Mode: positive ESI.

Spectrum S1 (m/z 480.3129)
[81.0696:18] <C6H9+> | [93.0699:15] <C7H9+> | [95.0852:21] <C7H11+> | [105.0698:13] <C8H9+> | [107.0853:19] <C8H11+> | [109.1009:13] <C8H13+> | [119.0855:14] <C9H11+> | [121.1013:16] <C9H13+> | [124.0427:100] <C3H10NO2S+> | [133.1013:18] <C10H13+> | [145.1010:14] <C11H13+> | [159.1165:16] <C12H15+> | [175.1480:11] <C13H19+> | [201.1634:12] <C15H21+> | [206.0844:15] <C8H16NO3S+> | [321.2571:19] <C24H33+> | [339.2675:38] <C24H35O+> | [462.3046:93] <C27H44NO3S+>
Annotation: Ion formula C27H46NO4S+; adduct and structure open. Likely class: Steroids and steroid derivatives. Estimated probability 0.99. Retention 379 s.

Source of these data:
Source: Mus musculus
Acquired on: Q Exactive
Extract: 70% methanol
Material: gallbladder
Study: BAAT knockout mouse metabolome
